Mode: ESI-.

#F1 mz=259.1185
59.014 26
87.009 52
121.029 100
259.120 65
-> The ion is C12H19O6-. Observed at 20.9 min. CE 30.
Peaks:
- 259.120 = C12H19O6- precursor
- 121.029 = C7H5O2- loss of C5H14O4
- 87.009 = C3H3O3- loss of C9H16O3
- 59.014 = C2H3O2-

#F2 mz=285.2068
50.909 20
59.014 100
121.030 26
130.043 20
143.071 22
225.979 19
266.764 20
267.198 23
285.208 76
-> The ion is C16H29O4-. Observed at 20.6 min. CE 30.
Peaks:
- 285.208 = C16H29O4- precursor
- 143.071 = C7H11O3- loss of C9H18O
- 121.030 = C7H5O2- loss of C9H24O2
- 59.014 = C2H3O2-

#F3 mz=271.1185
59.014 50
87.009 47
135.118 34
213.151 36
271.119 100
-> The ion is C13H19O6-. Observed at 20.7 min. CE 30.
Peaks:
- 271.119 = C13H19O6- precursor
- 135.118 = C10H15- loss of C3H4O6
- 87.009 = C3H3O3- loss of C10H16O3
- 59.014 = C2H3O2-

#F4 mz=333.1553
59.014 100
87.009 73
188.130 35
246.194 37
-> The ion is C15H25O8-. Observed at 20.7 min. CE 30.
Peaks:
- 87.009 = C3H3O3-
- 59.014 = C2H3O2-

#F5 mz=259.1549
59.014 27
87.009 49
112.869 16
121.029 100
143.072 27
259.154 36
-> The ion is C13H23O5-. Observed at 20.9 min. CE 30.
Peaks:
- 259.154 = C13H23O5- precursor
- 143.072 = C7H11O3- loss of C6H12O2
- 121.029 = C7H5O2- loss of C6H18O3
- 87.009 = C3H3O3- loss of C10H20O2
- 59.014 = C2H3O2-

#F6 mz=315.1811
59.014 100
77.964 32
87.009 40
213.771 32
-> The ion is C16H27O6-. Observed at 20.9 min. CE 30.
Peaks:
- 87.009 = C3H3O3-
- 59.014 = C2H3O2-

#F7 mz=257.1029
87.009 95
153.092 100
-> The ion is C12H17O6-. Observed at 20.9 min. CE 30.
Peaks:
- 153.092 = C9H13O2- loss of C3H4O4
- 87.009 = C3H3O3- loss of C9H14O3

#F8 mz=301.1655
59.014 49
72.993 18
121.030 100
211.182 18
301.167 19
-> The ion is C15H25O6-. Observed at 20.8 min. CE 30.
Peaks:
- 301.167 = C15H25O6- precursor
- 121.030 = C7H5O2- loss of C8H20O4
- 72.993 = C2HO3-
- 59.014 = C2H3O2-

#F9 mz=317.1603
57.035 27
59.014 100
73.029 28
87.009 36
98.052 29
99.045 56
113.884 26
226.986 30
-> The ion is C15H25O7-. Observed at 20.8 min. CE 30.
Peaks:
- 99.045 = C5H7O2-
- 87.009 = C3H3O3-
- 73.029 = C3H5O2-
- 59.014 = C2H3O2-
- 57.035 = C3H5O-

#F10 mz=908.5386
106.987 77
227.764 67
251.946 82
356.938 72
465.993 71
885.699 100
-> No annotation. Observed at 20.6 min. CE 30.

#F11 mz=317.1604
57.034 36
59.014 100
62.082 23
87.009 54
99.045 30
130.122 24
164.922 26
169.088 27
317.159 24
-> The ion is C15H25O7-. Observed at 20.9 min. CE 30.
Peaks:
- 317.159 = C15H25O7- precursor
- 169.088 = C9H13O3- loss of C6H12O4
- 99.045 = C5H7O2-
- 87.009 = C3H3O3-
- 59.014 = C2H3O2-
- 57.034 = C3H5O-

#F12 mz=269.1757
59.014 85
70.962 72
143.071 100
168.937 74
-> The ion is C15H25O4-. Observed at 20.9 min. CE 30.
Peaks:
- 143.071 = C7H11O3- loss of C8H14O
- 59.014 = C2H3O2-

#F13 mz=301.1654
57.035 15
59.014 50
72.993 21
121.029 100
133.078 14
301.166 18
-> The ion is C15H25O6-. Observed at 20.6 min. CE 30.
Peaks:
- 301.166 = C15H25O6- precursor
- 121.029 = C7H5O2- loss of C8H20O4
- 72.993 = C2HO3-
- 59.014 = C2H3O2-
- 57.035 = C3H5O-

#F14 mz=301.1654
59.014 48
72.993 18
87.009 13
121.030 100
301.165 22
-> The ion is C15H25O6-. Observed at 20.7 min. CE 30.
Peaks:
- 301.165 = C15H25O6- precursor
- 121.030 = C7H5O2- loss of C8H20O4
- 87.009 = C3H3O3-
- 72.993 = C2HO3-
- 59.014 = C2H3O2-

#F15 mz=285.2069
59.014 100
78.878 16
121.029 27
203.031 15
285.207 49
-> The ion is C16H29O4-. Observed at 20.7 min. CE 30.
Peaks:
- 285.207 = C16H29O4- precursor
- 121.029 = C7H5O2- loss of C9H24O2
- 59.014 = C2H3O2-

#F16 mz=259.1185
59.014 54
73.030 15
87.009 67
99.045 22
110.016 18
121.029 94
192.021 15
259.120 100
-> The ion is C12H19O6-. Observed at 20.6 min. CE 30.
Peaks:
- 259.120 = C12H19O6- precursor
- 121.029 = C7H5O2- loss of C5H14O4
- 99.045 = C5H7O2- loss of C7H12O4
- 87.009 = C3H3O3- loss of C9H16O3
- 73.030 = C3H5O2- loss of C9H14O4
- 59.014 = C2H3O2-

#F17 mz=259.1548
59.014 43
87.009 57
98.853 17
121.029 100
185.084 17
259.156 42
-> The ion is C13H23O5-. Observed at 20.7 min. CE 30.
Peaks:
- 259.156 = C13H23O5- precursor
- 121.029 = C7H5O2- loss of C6H18O3
- 87.009 = C3H3O3- loss of C10H20O2
- 59.014 = C2H3O2-

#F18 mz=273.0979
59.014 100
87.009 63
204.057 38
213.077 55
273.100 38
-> The ion is C12H17O7-. Observed at 20.8 min. CE 30.
Peaks:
- 273.100 = C12H17O7- precursor
- 213.077 = C10H13O5- loss of C2H4O2
- 87.009 = C3H3O3- loss of C9H14O4
- 59.014 = C2H3O2-

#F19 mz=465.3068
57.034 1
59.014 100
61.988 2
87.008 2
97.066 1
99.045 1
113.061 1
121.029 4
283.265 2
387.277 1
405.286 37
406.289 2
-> Level 4: C23H45O9-. Observed at 20.8 min. CE 30.
Peaks:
- 405.286 = C21H41O7- loss of C2H4O2
- 59.014 = C2H3O2-

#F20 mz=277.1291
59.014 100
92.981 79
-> The ion is C12H21O7-. This ion alone may not settle the call. Observed at 20.7 min. CE 30.
Peaks:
- 59.014 = C2H3O2-

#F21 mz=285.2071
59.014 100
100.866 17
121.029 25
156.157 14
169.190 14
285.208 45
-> The ion is C16H29O4-. Observed at 20.8 min. CE 30.
Peaks:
- 285.208 = C16H29O4- precursor
- 121.029 = C7H5O2- loss of C9H24O2
- 59.014 = C2H3O2-

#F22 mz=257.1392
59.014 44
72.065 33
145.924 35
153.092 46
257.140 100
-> The ion is C13H21O5-. Observed at 20.7 min. CE 30.
Peaks:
- 257.140 = C13H21O5- precursor
- 153.092 = C9H13O2- loss of C4H8O3
- 59.014 = C2H3O2- loss of C11H18O3

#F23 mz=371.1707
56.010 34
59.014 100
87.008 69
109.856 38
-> The ion is C18H27O8-. Observed at 20.6 min. CE 30.
Peaks:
- 87.008 = C3H3O3-
- 59.014 = C2H3O2-

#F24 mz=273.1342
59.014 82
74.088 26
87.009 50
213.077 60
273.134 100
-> The ion is C13H21O6-. Observed at 20.6 min. CE 30.
Peaks:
- 273.134 = C13H21O6- precursor
- 213.077 = C10H13O5- loss of C3H8O
- 87.009 = C3H3O3- loss of C10H18O3
- 59.014 = C2H3O2-

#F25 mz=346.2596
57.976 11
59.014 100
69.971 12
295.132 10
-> The ion is C18H36NO5-. Observed at 20.7 min. CE 30.
Peaks:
- 59.014 = C2H3O2-

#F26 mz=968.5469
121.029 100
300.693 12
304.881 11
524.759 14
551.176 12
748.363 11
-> Not annotated. Observed at 20.6 min. CE 30.

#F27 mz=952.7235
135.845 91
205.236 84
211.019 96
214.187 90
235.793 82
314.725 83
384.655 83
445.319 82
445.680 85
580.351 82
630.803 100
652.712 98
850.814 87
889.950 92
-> No confident match or formula. Observed at 20.6 min. CE 30.

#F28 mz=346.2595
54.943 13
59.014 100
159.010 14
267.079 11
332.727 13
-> The ion is C18H36NO5-. Observed at 20.8 min. CE 30.
Peaks:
- 59.014 = C2H3O2-

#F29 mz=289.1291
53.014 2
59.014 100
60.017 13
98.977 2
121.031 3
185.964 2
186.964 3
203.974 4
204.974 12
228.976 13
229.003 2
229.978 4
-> The ion is C13H21O7-. This ion alone may not settle the call. Observed at 20.7 min. CE 30.
Peaks:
- 59.014 = C2H3O2-

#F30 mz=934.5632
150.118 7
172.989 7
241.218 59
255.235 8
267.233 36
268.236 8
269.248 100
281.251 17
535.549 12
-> Unknown. Observed at 20.8 min. CE 30.

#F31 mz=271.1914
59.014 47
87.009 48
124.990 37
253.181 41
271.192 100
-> The ion is C15H27O4-. Observed at 20.6 min. CE 30.
Peaks:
- 271.192 = C15H27O4- precursor
- 253.181 = C15H25O3- loss of H2O
- 87.009 = C3H3O3- loss of C12H24O
- 59.014 = C2H3O2-

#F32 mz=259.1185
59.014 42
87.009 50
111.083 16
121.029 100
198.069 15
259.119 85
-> The ion is C12H19O6-. Observed at 20.7 min. CE 30.
Peaks:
- 259.119 = C12H19O6- precursor
- 121.029 = C7H5O2- loss of C5H14O4
- 87.009 = C3H3O3- loss of C9H16O3
- 59.014 = C2H3O2-

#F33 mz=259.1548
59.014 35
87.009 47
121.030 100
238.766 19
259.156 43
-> The ion is C13H23O5-. Observed at 20.8 min. CE 30.
Peaks:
- 259.156 = C13H23O5- precursor
- 121.030 = C7H5O2- loss of C6H18O3
- 87.009 = C3H3O3- loss of C10H20O2
- 59.014 = C2H3O2-

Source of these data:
Species: Caenorhabditis elegans
Mass spectrometer: Thermo Orbitrap ID-X Tribrid
Time: day 1 adult
Genotype: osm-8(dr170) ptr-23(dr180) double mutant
Medium: NGM plates with OP50, 51 mM NaCl
Method: negative mode lipidomics, C18
Material: whole worms (day 1 adults)
Sample: sample source: C.Elegans tissue
Study: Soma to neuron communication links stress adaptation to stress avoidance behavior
